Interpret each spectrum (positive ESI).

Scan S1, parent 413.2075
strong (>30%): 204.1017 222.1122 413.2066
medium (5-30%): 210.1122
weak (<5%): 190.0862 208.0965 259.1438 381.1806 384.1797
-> Ion formula C23H29N2O5+; adduct and structure open. Estimated probability 1.00. Observed at 294 s.
Annotated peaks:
m/z 413.2066 C23H29N2O5+ (precursor)
m/z 381.1806 C22H25N2O4+
m/z 222.1122 C12H16NO3+
m/z 210.1122 C11H16NO3+
m/z 204.1017 C12H14NO2+

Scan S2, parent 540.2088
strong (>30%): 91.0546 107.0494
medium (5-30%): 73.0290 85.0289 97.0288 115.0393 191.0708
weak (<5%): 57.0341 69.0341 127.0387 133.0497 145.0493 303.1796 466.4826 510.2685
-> Ion C25H34NO12+, likely [M+NH4]+ of C25H30O12; structure open. Estimated probability 0.98. Observed at 325 s.
Annotated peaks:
m/z 191.0708 C11H11O3+
m/z 145.0493 C6H9O4+
m/z 115.0393 C5H7O3+
m/z 107.0494 C7H7O+
m/z 97.0288 C5H5O2+
m/z 91.0546 C7H7+
m/z 85.0289 C4H5O2+
m/z 73.0290 C3H5O2+
m/z 57.0341 C3H5O+

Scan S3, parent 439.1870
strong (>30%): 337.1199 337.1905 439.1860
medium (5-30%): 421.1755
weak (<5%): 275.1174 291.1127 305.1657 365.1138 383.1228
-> Ion formula probably C24H27N2O6+. Estimated probability 0.51. Observed at 348 s.
Annotated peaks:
m/z 439.1860 C24H27N2O6+ (precursor)
m/z 421.1755 C24H25N2O5+
m/z 337.1905 C21H25N2O2+
m/z 337.1199 C19H17N2O4+

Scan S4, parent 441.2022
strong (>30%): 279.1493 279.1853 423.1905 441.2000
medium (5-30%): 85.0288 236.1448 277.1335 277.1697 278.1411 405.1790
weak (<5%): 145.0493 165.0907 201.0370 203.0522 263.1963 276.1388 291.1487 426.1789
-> Ion formula probably C24H29N2O6+. Estimated probability 0.81. Observed at 291 s.
Annotated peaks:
m/z 441.2000 C24H29N2O6+ (precursor)
m/z 423.1905 C24H27N2O5+
m/z 279.1853 C19H23N2+
m/z 279.1493 C18H19N2O+
m/z 278.1411 C18H18N2O+•
m/z 277.1697 C19H21N2+
m/z 277.1335 C18H17N2O+
m/z 236.1448 C17H18N+
m/z 85.0288 C4H5O2+

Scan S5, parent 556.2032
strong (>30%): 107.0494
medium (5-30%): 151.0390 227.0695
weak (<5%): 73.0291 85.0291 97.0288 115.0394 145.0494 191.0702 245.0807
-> Ion C25H34NO13+, likely [M+NH4]+ of C25H30O13; structure open. Estimated probability 0.98. Observed at 331 s.
Annotated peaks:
m/z 227.0695 C14H11O3+
m/z 191.0702 C11H11O3+
m/z 151.0390 C8H7O3+
m/z 107.0494 C7H7O+

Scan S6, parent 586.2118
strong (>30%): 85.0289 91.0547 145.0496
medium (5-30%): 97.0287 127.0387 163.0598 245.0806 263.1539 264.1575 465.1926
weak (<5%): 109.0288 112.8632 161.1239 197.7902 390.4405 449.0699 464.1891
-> Ion C26H36NO14+, likely [M+NH4]+ of C26H32O14; structure open. Estimated probability 0.97. Observed at 321 s.
Annotated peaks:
m/z 245.0806 C14H13O4+
m/z 163.0598 C6H11O5+
m/z 145.0496 C6H9O4+
m/z 127.0387 C6H7O3+
m/z 97.0287 C5H5O2+
m/z 91.0547 C7H7+
m/z 85.0289 C4H5O2+

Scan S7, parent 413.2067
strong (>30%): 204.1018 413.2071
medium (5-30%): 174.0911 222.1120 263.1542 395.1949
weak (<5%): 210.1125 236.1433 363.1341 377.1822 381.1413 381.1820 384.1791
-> Ion formula C23H29N2O5+; adduct and structure open. Estimated probability 1.00. Observed at 289 s.
Annotated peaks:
m/z 413.2071 C23H29N2O5+ (precursor)
m/z 395.1949 C23H27N2O4+
m/z 381.1820 C22H25N2O4+
m/z 263.1542 C18H19N2+
m/z 222.1120 C12H16NO3+
m/z 210.1125 C11H16NO3+
m/z 204.1018 C12H14NO2+
m/z 174.0911 C11H12NO+

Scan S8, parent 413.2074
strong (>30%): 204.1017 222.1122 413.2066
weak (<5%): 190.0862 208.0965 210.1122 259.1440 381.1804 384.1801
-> Ion formula C23H29N2O5+; adduct and structure open. Estimated probability 1.00. Observed at 293 s.
Annotated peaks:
m/z 413.2066 C23H29N2O5+ (precursor)
m/z 381.1804 C22H25N2O4+
m/z 222.1122 C12H16NO3+
m/z 210.1122 C11H16NO3+
m/z 204.1017 C12H14NO2+

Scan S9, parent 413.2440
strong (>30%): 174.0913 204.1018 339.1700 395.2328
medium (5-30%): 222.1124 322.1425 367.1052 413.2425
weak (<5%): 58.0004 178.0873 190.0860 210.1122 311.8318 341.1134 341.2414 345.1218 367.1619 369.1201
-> Ion C24H33N2O4+, likely [M+H]+ of C24H32N2O4; structure open. Estimated probability 0.90. Observed at 327 s.
Annotated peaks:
m/z 413.2425 C24H33N2O4+ (precursor)
m/z 395.2328 C24H31N2O3+
m/z 339.1700 C20H23N2O3+
m/z 222.1124 C12H16NO3+
m/z 204.1018 C12H14NO2+
m/z 174.0913 C11H12NO+

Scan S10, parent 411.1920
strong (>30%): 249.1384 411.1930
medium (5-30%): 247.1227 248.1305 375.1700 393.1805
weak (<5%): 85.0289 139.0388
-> Ion formula C23H27N2O5+; adduct and structure open. Estimated probability 1.00. Observed at 292 s.
Annotated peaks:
m/z 411.1930 C23H27N2O5+ (precursor)
m/z 393.1805 C23H25N2O4+
m/z 375.1700 C23H23N2O3+
m/z 249.1384 C17H17N2+
m/z 248.1305 C17H16N2+•
m/z 247.1227 C17H15N2+

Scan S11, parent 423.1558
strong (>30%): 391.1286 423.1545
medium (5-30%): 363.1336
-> Ion C23H23N2O6+, likely [M+H]+ of C23H22N2O6; structure open. Estimated probability 0.92. Observed at 354 s.
Annotated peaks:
m/z 423.1545 C23H23N2O6+ (precursor)
m/z 391.1286 C22H19N2O5+
m/z 363.1336 C21H19N2O4+

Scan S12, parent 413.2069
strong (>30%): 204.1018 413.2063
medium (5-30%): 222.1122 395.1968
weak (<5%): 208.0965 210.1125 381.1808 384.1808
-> Ion formula C23H29N2O5+; adduct and structure open. Estimated probability 1.00. Observed at 296 s.
Annotated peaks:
m/z 413.2063 C23H29N2O5+ (precursor)
m/z 395.1968 C23H27N2O4+
m/z 381.1808 C22H25N2O4+
m/z 222.1122 C12H16NO3+
m/z 210.1125 C11H16NO3+
m/z 204.1018 C12H14NO2+

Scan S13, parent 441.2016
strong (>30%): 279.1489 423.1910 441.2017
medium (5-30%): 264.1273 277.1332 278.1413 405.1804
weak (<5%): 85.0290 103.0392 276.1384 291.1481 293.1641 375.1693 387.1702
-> Ion formula C24H29N2O6+; adduct and structure open. Estimated probability 0.99. Observed at 289 s.
Annotated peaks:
m/z 441.2017 C24H29N2O6+ (precursor)
m/z 423.1910 C24H27N2O5+
m/z 405.1804 C24H25N2O4+
m/z 291.1481 C19H19N2O+
m/z 279.1489 C18H19N2O+
m/z 278.1413 C18H18N2O+•
m/z 277.1332 C18H17N2O+
m/z 276.1384 C19H18NO+

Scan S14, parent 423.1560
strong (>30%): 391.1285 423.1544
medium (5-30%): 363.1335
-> Ion C23H23N2O6+, likely [M+H]+ of C23H22N2O6; structure open. Estimated probability 0.92. Observed at 352 s.
Annotated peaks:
m/z 423.1544 C23H23N2O6+ (precursor)
m/z 391.1285 C22H19N2O5+
m/z 363.1335 C21H19N2O4+

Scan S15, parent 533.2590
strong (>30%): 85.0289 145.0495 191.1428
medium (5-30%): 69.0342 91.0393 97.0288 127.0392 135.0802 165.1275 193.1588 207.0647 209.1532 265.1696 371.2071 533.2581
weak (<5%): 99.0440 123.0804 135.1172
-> Ion formula C25H41O12+; adduct and structure open. Estimated probability 0.98. Observed at 321 s.
Annotated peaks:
m/z 533.2581 C25H41O12+ (precursor)
m/z 371.2071 C19H31O7+
m/z 209.1532 C13H21O2+
m/z 207.0647 C11H11O4+
m/z 193.1588 C13H21O+
m/z 191.1428 C13H19O+
m/z 165.1275 C11H17O+
m/z 145.0495 C6H9O4+
m/z 135.0802 C9H11O+
m/z 127.0392 C6H7O3+
m/z 123.0804 C8H11O+
m/z 97.0288 C5H5O2+
m/z 91.0393 C3H7O3+
m/z 85.0289 C4H5O2+
m/z 69.0342 C4H5O+

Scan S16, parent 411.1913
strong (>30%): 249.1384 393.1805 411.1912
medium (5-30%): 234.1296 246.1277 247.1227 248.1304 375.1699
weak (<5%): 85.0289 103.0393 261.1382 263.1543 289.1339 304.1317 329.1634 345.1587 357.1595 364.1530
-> Ion C23H27N2O5+, likely [M+H]+ of C23H26N2O5; structure open. Estimated probability 0.72. Observed at 290 s.
Annotated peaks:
m/z 411.1912 C23H27N2O5+ (precursor)
m/z 393.1805 C23H25N2O4+
m/z 375.1699 C23H23N2O3+
m/z 357.1595 C23H21N2O2+
m/z 261.1382 C18H17N2+
m/z 249.1384 C17H17N2+
m/z 248.1304 C17H16N2+•
m/z 247.1227 C17H15N2+
m/z 246.1277 C18H16N+

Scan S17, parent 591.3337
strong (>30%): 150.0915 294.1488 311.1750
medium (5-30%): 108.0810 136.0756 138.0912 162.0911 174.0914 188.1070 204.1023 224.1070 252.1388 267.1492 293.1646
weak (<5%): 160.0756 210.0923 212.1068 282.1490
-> Ion formula C37H43N4O3+; adduct and structure open. Estimated probability 0.93. Observed at 313 s.
Annotated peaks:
m/z 311.1750 C19H23N2O2+
m/z 294.1488 C19H20NO2+
m/z 293.1646 C19H21N2O+
m/z 282.1490 C18H20NO2+
m/z 267.1492 C17H19N2O+
m/z 252.1388 C17H18NO+
m/z 224.1070 C15H14NO+
m/z 212.1068 C14H14NO+
m/z 210.0923 C14H12NO+
m/z 204.1023 C12H14NO2+
m/z 188.1070 C12H14NO+
m/z 174.0914 C11H12NO+
m/z 162.0911 C10H12NO+
m/z 160.0756 C10H10NO+
m/z 150.0915 C9H12NO+
m/z 138.0912 C8H12NO+
m/z 136.0756 C8H10NO+
m/z 108.0810 C7H10N+

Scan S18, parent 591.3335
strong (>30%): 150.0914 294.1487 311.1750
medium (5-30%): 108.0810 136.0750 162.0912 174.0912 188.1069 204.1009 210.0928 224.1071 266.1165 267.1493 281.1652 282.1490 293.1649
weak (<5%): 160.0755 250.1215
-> Ion formula C37H43N4O3+; adduct and structure open. Estimated probability 0.93. Observed at 314 s.
Annotated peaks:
m/z 311.1750 C19H23N2O2+
m/z 294.1487 C19H20NO2+
m/z 293.1649 C19H21N2O+
m/z 282.1490 C18H20NO2+
m/z 281.1652 C18H21N2O+
m/z 267.1493 C17H19N2O+
m/z 224.1071 C15H14NO+
m/z 204.1009 C10H12N4O+•
m/z 188.1069 C12H14NO+
m/z 174.0912 C11H12NO+
m/z 162.0912 C10H12NO+
m/z 160.0755 C10H10NO+
m/z 150.0914 C9H12NO+
m/z 136.0750 C8H10NO+
m/z 108.0810 C7H10N+

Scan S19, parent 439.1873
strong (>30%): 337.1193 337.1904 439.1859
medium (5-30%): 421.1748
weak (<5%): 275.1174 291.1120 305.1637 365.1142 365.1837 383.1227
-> Ion formula probably C24H27N2O6+. Estimated probability 0.51. Observed at 347 s.
Annotated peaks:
m/z 439.1859 C24H27N2O6+ (precursor)
m/z 421.1748 C24H25N2O5+
m/z 365.1142 C20H17N2O5+
m/z 337.1904 C21H25N2O2+
m/z 337.1193 C19H17N2O4+

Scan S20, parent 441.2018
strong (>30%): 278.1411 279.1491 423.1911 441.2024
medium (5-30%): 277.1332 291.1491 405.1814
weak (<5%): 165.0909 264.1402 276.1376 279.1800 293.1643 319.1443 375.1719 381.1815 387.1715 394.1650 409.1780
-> Ion formula C24H29N2O6+; adduct and structure open. Estimated probability 0.99. Observed at 290 s.
Annotated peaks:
m/z 441.2024 C24H29N2O6+ (precursor)
m/z 423.1911 C24H27N2O5+
m/z 405.1814 C24H25N2O4+
m/z 387.1715 C24H23N2O3+
m/z 381.1815 C22H25N2O4+
m/z 319.1443 C20H19N2O2+
m/z 293.1643 C19H21N2O+
m/z 291.1491 C19H19N2O+
m/z 279.1491 C18H19N2O+
m/z 278.1411 C18H18N2O+•
m/z 277.1332 C18H17N2O+
m/z 276.1376 C19H18NO+

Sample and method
Sample origin: Ochrosia elliptica
MS platform: Orbitrap Fusion
Study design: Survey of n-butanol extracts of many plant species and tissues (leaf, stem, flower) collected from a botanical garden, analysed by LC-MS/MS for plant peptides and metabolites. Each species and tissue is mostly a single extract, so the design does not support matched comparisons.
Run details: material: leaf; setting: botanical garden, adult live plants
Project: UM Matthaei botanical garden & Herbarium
